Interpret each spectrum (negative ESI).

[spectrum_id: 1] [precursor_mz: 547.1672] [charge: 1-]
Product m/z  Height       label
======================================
547.1672     88           precursor
325.0931     14           C15H17O8-
299.0200     23
295.0822     11
265.0719     64           C13H13O6-
255.0300     7
237.0767     7            C12H13O5-
227.0348     7
223.0613     58           C11H11O5-
221.0822     16           C12H13O4-
208.0379     7
206.0582     12           C11H10O4-•
205.0507     100          C11H9O4-
191.0342     9
190.0273     90           C10H6O4-•
179.0715     6            C10H11O3-
179.0562     8
175.0037     30
164.0480     28           C9H8O3-•
163.0038     5
149.0246     29           C8H5O3-
121.0292     6            C7H5O2-
119.0136     5
113.0247     7            C5H5O3-
101.0244     7            C4H5O3-
89.0246      11           C3H5O3-
71.0139      11           C3H3O2-
59.0139      22           C2H3O2-
Assignment: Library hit: Sibiricose A1; C23H32O15; [M-H]-; COc1cc(C=CC(=O)OCC2OC(OC3(CO)OC(CO)C(O)C3O)C(O)C(O)C2O)cc(OC)c1O. Stereochemistry is not determined. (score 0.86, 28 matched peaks). CE 27.5.

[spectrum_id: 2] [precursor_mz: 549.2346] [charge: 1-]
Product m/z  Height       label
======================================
549.2328     16           precursor
513.2711     7
346.1739     5
345.1709     100          C20H25O5-
327.1602     6            C20H23O4-
301.1448     16           C18H21O4-
283.1346     2
269.1419     2
113.0246     2
101.0244     3
85.0296      2
73.0295      2
71.0139      5            C3H3O2-
59.0139      7            C2H3O2-
Assignment: Likely formula C28H38O11 ([M-H]-, ion C28H37O11-). CE 27.5.

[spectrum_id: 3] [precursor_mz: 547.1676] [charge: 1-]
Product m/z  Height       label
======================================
547.1675     70           precursor
385.1136     4
367.1037     7
325.0934     12           C15H17O8-
295.0832     11
265.0718     29           C13H13O6-
223.0614     81           C11H11O5-
221.0829     7            C12H13O4-
208.0387     6
206.0574     7
205.0508     100          C11H9O4-
190.0274     83           C10H6O4-•
179.0718     7            C10H11O3-
175.0039     25
164.0482     41           C9H8O3-•
163.0399     4            C9H7O3-
161.0452     4
149.0246     45           C8H5O3-
147.0090     4
121.0295     6            C7H5O2-
119.0139     4
113.0246     7            C5H5O3-
101.0247     10           C4H5O3-
89.0245      11           C3H5O3-
87.0088      7            C3H3O3-
85.0294      6            C4H5O2-
71.0139      19           C3H3O2-
59.0139      26           C2H3O2-
Assignment: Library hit: Sibiricose A1; C23H32O15; [M-H]-; COc1cc(C=CC(=O)OCC2OC(OC3(CO)OC(CO)C(O)C3O)C(O)C(O)C2O)cc(OC)c1O. No standard was run, so an isomer is possible. CE 27.5.

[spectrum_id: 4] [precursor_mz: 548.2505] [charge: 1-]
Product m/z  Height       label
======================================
477.1189     13
445.2249     22           C25H33O7- (loss of C3H5NO3)
419.3119     14
360.4212     13
273.1501     69           C17H21O3-
171.0662     13           C8H11O4-
163.0772     26           C10H11O2-
143.0715     35           C7H11O3-
119.0865     14           C9H11-
115.0765     100          C6H11O2-
115.0401     96           C5H7O3-
113.0612     34           C6H9O2-
101.0609     72           C5H9O2-
97.0662      14           C6H9O-
Assignment: Formula only (level 4): ion C28H38NO10-; adduct uncertain. CE 27.5.

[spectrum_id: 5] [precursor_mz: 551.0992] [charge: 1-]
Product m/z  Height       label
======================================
551.0987     100          precursor
536.0755     17           C30H16O10-•
508.1407     3
445.1027     2
405.0613     17           C22H13O8- (loss of C9H6O2)
391.0410     5
390.0385     94
389.0303     3
372.0287     3
362.0424     4
361.0357     3
349.0717     2
346.0487     5
344.0330     2
334.0479     7
306.0532     2
290.0598     5
289.0511     3
269.0452     11           C15H9O5-
259.9966     4
232.0009     5
164.9834     2
160.0176     2
Assignment: Likely formula C31H20O10 ([M-H]-, ion C31H19O10-). CE 27.5.

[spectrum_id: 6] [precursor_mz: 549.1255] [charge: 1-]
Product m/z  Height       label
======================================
513.2702     12
507.2850     13
507.2208     19
505.2644     13
489.2736     8
489.2144     8
463.1977     12
327.2171     10
301.1447     22           C18H21O4-
301.0717     49           C16H13O6-
286.0488     21           C15H10O6-•
285.0404     7            C15H9O6-
283.1358     8
189.0555     7            C11H9O3-
119.0504     10           C8H7O-
119.0351     6            C4H7O4-
113.0248     15           C5H5O3-
110.0011     8
101.0245     36           C4H5O3-
96.9697      8
96.9603      22
89.0246      23           C3H5O3-
85.0296      12           C4H5O2-
83.0140      14           C4H3O2-
78.9591      7
73.0296      43           C3H5O2-
71.0139      30           C3H3O2-
59.0138      100          C2H3O2-
Assignment: Best ion formula, uncertain: C25H25O14-. CE 27.5.

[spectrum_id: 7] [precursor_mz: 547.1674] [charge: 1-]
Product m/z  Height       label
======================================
547.1696     51           precursor
503.1771     92           C22H31O13- (loss of CO2)
461.1662     17           C20H29O12- (loss of C3H2O3)
299.0201     100
265.0717     48           C13H13O6-
255.0308     32
247.0614     58           C13H11O5-
232.0374     25           C12H8O5-•
231.0298     31           C12H7O5-
227.0345     38           C13H7O4-
223.0618     58           C11H11O5-
221.0818     20           C12H13O4-
217.0143     18
205.0509     85           C11H9O4-
203.0352     20           C11H7O4-
190.0271     72           C10H6O4-•
179.0561     17           C6H11O6-
175.0034     26
164.0484     26           C9H8O3-•
163.0039     20
149.0245     44           C8H5O3-
135.0455     50           C8H7O2-
113.0246     38           C5H5O3-
101.0244     25           C4H5O3-
89.0245      30           C3H5O3-
85.0296      22           C4H5O2-
71.0139      58           C3H3O2-
59.0138      88           C2H3O2-
Assignment: The ion is C23H31O15-. CE 27.5.

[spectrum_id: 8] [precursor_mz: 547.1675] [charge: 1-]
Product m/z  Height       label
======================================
547.1671     19           precursor
503.1769     23           C22H31O13- (loss of CO2)
461.1679     50           C20H29O12- (loss of C3H2O3)
443.1543     35
223.0613     39           C11H11O5-
205.0508     79           C11H9O4-
190.0275     41           C10H6O4-•
179.0562     18           C6H11O6-
175.0036     21
167.0346     16           C8H7O4-
164.0479     16           C9H8O3-•
161.0456     23           C6H9O5-
161.0244     19           C9H5O3-
149.0247     17           C8H5O3-
119.0502     19           C8H7O-
119.0352     14           C4H7O4-
113.0251     42           C5H5O3-
101.0247     53           C4H5O3-
96.9602      40
95.0134      12           C5H3O2-
89.0246      49           C3H5O3-
87.0087      12           C3H3O3-
85.0296      30           C4H5O2-
79.9578      11
73.0295      17           C3H5O2-
71.0139      71           C3H3O2-
61.9884      14
59.0139      100          C2H3O2-
Assignment: The ion is C23H31O15-. CE 27.5.

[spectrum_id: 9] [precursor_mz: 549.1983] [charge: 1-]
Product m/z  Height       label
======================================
388.1497     4
387.1454     100          C21H23O7- (loss of C6H10O5)
372.1223     7
357.0977     8
181.0509     44           C9H9O4-
166.0274     37           C8H6O4-•
151.0403     41           C8H7O3-
151.0042     11
137.0250     7            C7H5O3-
136.0169     28           C7H4O3-•
122.0375     3
121.0297     4            C7H5O2-
71.0138      3            C3H3O2-
59.0138      4            C2H3O2-
Assignment: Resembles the [M-H]- spectrum of Symplocosin (COc1cc(C2OCC3C(c4ccc(OC5OC(CO)C(O)C(O)C5O)c(OC)c4)OCC23)ccc1O, m/z 519.1872); the precursor differs by +CH2O. Formula C27H34O12, [M-H]-. Treat the relationship as a lead only. CE 27.5.

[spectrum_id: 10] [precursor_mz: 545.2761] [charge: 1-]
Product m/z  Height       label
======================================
545.2761     8            precursor
427.2127     3
371.1853     3
347.1870     3
327.1969     2
311.1658     2
273.1497     37           C17H21O3-
271.1181     3
255.1387     4            C17H19O2-
229.1593     3
197.0820     5            C10H13O4-
195.0665     8            C10H11O4-
169.0871     2
163.0767     13           C10H11O2-
154.0274     2
153.0927     5            C9H13O2-
129.0560     3
125.0247     2
119.0868     5            C9H11-
117.0559     62           C5H9O3-
115.0403     100          C5H7O3-
113.0614     2
101.0609     4
87.0452      5            C4H7O2-
73.0296      7            C3H5O2-
71.0502      15           C4H7O-
59.0139      16           C2H3O2-
Assignment: Likely formula C30H42O9 ([M-H]-, ion C30H41O9-). CE 27.5.

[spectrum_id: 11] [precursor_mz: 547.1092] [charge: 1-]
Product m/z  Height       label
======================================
503.1170     16
343.1564     4
299.0562     100          C16H11O6-
284.0326     49           C15H8O6-•
283.0249     7
269.0459     4
212.0480     4
209.8177     3
197.0456     8            C9H9O5-
187.0929     3
165.9910     15
161.0239     6            C9H5O3-
153.9965     3
153.0197     3
137.9956     7
136.9874     4
119.0502     5            C8H7O-
118.9273     4
117.0350     4            C8H5O-
110.0011     13
103.0776     3
100.9336     3
99.9260      4
98.9557      4
96.9599      3
65.0033      3
59.0138      5            C2H3O2-
Assignment: Likely formula C25H24O14 ([M-H]-, ion C25H23O14-). CE 27.5.

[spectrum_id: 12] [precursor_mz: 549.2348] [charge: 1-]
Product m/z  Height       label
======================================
549.2336     19           precursor
346.1738     5
345.1709     100          C20H25O5-
301.1810     13           C19H25O3-
283.1691     2
178.1002     2
113.0244     2
59.0138      3
Assignment: Likely formula C28H38O11 ([M-H]-, ion C28H37O11-). CE 27.5.

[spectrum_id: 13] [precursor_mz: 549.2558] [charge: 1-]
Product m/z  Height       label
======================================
549.2573     55           precursor
387.2029     47           C19H31O8- (loss of C6H10O5)
263.0775     20           C10H15O8-
225.1507     5            C13H21O3-
221.0668     40           C8H13O7-
207.1397     4            C13H19O2-
179.0564     48           C6H11O6-
163.1132     4
161.0458     40           C6H9O5-
159.0304     5            C6H7O5-
143.0350     8            C6H7O4-
131.0352     14           C5H7O4-
119.0352     31           C4H7O4-
113.0246     43           C5H5O3-
101.0245     62           C4H5O3-
99.0088      7            C4H3O3-
96.9603      4
95.0140      6            C5H3O2-
89.0246      59           C3H5O3-
87.0088      11           C3H3O3-
85.0296      29           C4H5O2-
83.0139      11           C4H3O2-
73.0295      16           C3H5O2-
71.0139      90           C3H3O2-
61.9883      9
59.0138      100          C2H3O2-
57.0345      5            C3H5O-
55.0188      5            C3H3O-
Assignment: The ion is C25H41O13-. CE 27.5.

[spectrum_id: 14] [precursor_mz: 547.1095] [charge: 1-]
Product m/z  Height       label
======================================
504.1242     5
503.1201     100          C24H23O12- (loss of CO2)
488.0969     13           C23H20O12-•
461.1081     3
299.0563     12           C16H11O6-
285.0389     3
284.0328     61           C15H8O6-•
283.0250     94
255.0300     59
227.0344     4
215.0356     3
211.0400     4            C13H7O3-
187.0403     12           C11H7O3-
165.9900     2
163.0037     3
161.0245     11           C9H5O3-
136.9879     4
120.9933     3
119.0505     4            C8H7O-
117.0346     7            C8H5O-
101.0245     5            C4H5O3-
96.9601      3
92.9985      3
89.0246      2
85.0294      3
73.0295      5            C3H5O2-
71.0138      5            C3H3O2-
59.0138      23           C2H3O2-
Assignment: Likely formula C25H24O14 ([M-H]-, ion C25H23O14-). CE 27.5.
Chance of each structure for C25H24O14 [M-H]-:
- COc1c(OC2OC(COC(=O)CC(=O)O)C(O)C(O)C2O)cc2occ(-c3ccc(O)cc3)c(=O)c2c1O 0.16
- COc1c(OC2OC(COC(=O)CC(=O)O)C(O)C(O)C2O)cc2oc(-c3ccc(O)cc3)cc(=O)c2c1O 0.06
- not listed 0.78

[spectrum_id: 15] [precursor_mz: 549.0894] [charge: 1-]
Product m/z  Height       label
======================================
506.1034     6
505.0994     83           C23H21O13- (loss of CO2)
464.0930     3
463.0888     43           C21H19O12- (loss of C3H2O3)
445.0776     9            C21H17O11- (loss of C3H4O4)
302.0402     5
301.0356     100          C15H9O7-
300.0278     78           C15H8O7-•
299.0204     7
297.0414     7            C16H9O6-
283.0250     3
271.0253     6
255.0305     7
243.0298     3
228.0430     3
227.0352     5            C13H7O4-
201.0561     3
201.0198     2
199.0402     3
165.9908     7
137.9960     2
136.9883     4
135.0456     5            C8H7O2-
133.0297     5            C8H5O2-
110.0012     9
96.9602      7
65.0033      5            C4HO-
59.0137      4
Assignment: Likely formula C24H22O15 ([M-H]-, ion C24H21O15-). Likely class: Flavonoids. CE 27.5.
Chance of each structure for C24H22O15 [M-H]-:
- Quercetin 3-O-malonylglucoside, O=C(O)CC(=O)OCC1OC(Oc2c(-c3ccc(O)c(O)c3)oc3cc(O)cc(O)c3c2=O)C(O)C(O)C1O 0.30
- O=C(O)CC(=O)OC1C(Oc2c(-c3ccc(O)c(O)c3)oc3cc(O)cc(O)c3c2=O)OC(CO)C(O)C1O 0.08
- O=C(O)CC(=O)OC1C(O)C(CO)OC(Oc2c(-c3ccc(O)c(O)c3)oc3cc(O)cc(O)c3c2=O)C1O 0.06
- not listed 0.56

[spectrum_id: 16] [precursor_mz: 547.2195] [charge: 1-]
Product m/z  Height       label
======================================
547.2174     3            precursor
344.1586     4
343.1554     100          C20H23O5-
328.1319     3
327.1248     2
313.1089     2
257.0819     5            C15H13O4-
243.0665     5            C14H11O4-
61.9884      5
Assignment: Likely formula C28H36O11 ([M-H]-, ion C28H35O11-). CE 27.5.

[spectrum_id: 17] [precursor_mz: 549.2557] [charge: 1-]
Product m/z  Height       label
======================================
549.2557     96           precursor
388.2060     5
387.2026     100          C19H31O8- (loss of C6H10O5)
236.9787     7
225.1490     6            C13H21O3-
221.0667     5            C8H13O7-
195.1394     3
179.0566     10           C6H11O6-
161.0459     22           C6H9O5-
159.0301     3
143.0353     5            C6H7O4-
125.0242     4            C6H5O3-
119.0352     19           C4H7O4-
113.0246     33           C5H5O3-
101.0245     60           C4H5O3-
99.0090      6            C4H3O3-
96.9601      8
95.0140      8            C5H3O2-
89.0245      44           C3H5O3-
87.0089      5            C3H3O3-
85.0296      31           C4H5O2-
83.0139      12           C4H3O2-
79.9575      8
73.0296      13           C3H5O2-
71.0139      69           C3H3O2-
59.0139      85           C2H3O2-
57.0345      5            C3H5O-
55.0187      4            C3H3O-
Assignment: The ion is C25H41O13-. CE 27.5.

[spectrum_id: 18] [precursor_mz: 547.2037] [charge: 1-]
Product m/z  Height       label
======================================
547.2034     9            precursor
439.1601     5            C21H27O10- (loss of C3H8O4)
427.1607     18           C20H27O10- (loss of C4H8O4)
409.1501     7            C20H25O9- (loss of C4H10O5)
367.1401     21           C18H23O8- (loss of C6H12O6)
349.1292     5            C18H21O7- (loss of C6H14O7)
337.1295     74           C17H21O7-
319.1182     4
307.1190     100          C16H19O6-
299.0570     4
295.1196     7            C15H19O6-
284.0324     4
277.1082     9            C15H17O5-
265.1082     22           C14H17O5-
239.0567     9            C11H11O6-
235.0976     5            C13H15O4-
223.0973     8            C12H15O4-
209.0455     22           C10H9O5-
179.1078     8            C11H15O2-
167.0351     21           C8H7O4-
139.0767     9            C8H11O2-
139.0401     4            C7H7O3-
137.0245     8            C7H5O3-
125.0246     9            C6H5O3-
123.0453     8            C7H7O2-
95.0507      5            C6H7O-
83.0141      6            C4H3O2-
81.0346      8            C5H5O-
Assignment: Likely formula C24H36O14 ([M-H]-, ion C24H35O14-). CE 27.5.

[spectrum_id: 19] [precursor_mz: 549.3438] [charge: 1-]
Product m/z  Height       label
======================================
533.4363     2
508.8827     2
467.3156     3
437.3057     5            C29H41O3- (loss of C2H8O5)
418.2463     2
325.1852     3
152.9959     4
69.9075      5
69.9036      5
59.0138      100          C2H3O2-
Assignment: The ion is C31H49O8-. CE 27.5.
Chance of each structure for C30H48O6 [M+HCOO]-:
- Anicequol, CC(=O)OC1CC2C3C(O)C(=O)C4CC(O)CCC4(C)C3C(O)CC2(C)C1C(C)C=CC(C)C(C)C 0.20
- not listed 0.80

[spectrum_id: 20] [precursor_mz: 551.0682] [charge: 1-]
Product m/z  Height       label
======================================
461.0729     32           C21H17O12- (loss of C2H2O4)
359.1502     12
303.0513     6            C15H11O7-
286.0444     4
285.0408     100          C15H9O6-
208.0744     2
205.0872     3
191.0717     2
175.0405     4            C10H7O3-
166.9991     3
151.0040     4
139.0038     2
135.0449     4            C8H7O2-
133.0301     4            C8H5O2-
113.0247     3
88.9882      17           C2HO4-
85.0295      2
71.0140      3
60.9931      4
59.0138      3
Assignment: Formula C23H20O16 ([M-H]-), rings plus double bonds: 14. No structure assigned. CE 27.5.

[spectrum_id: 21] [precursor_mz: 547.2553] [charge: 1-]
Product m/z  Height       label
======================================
487.2339     15           C27H35O8- (loss of C2H4O2)
371.1887     3
273.1512     2
139.0404     11           C7H7O3-
115.9210     6
115.0403     55           C5H7O3-
113.0613     3
100.9337     3
97.0298      2
87.0455      2
59.0138      100          C2H3O2-
Assignment: The ion is C29H39O10-. CE 27.5.

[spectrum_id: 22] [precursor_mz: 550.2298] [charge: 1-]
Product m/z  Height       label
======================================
514.1445     4
311.1672     3
195.0668     5            C10H11O4-
179.8927     3
167.0722     3
150.0565     6            C8H8NO2-
136.0406     21           C7H6NO2-
122.0250     39           C6H4NO2-
115.0402     72           C5H7O3-
96.9604      5
87.0459      3
78.9591      7
78.8765      2
64.0846      2
61.9883      100
Assignment: The ion is best explained as C27H36NO11-. CE 27.5.

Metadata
Organism listed for the study: Scutellaria barbata
Mass spectrometer: Q Exactive
Study: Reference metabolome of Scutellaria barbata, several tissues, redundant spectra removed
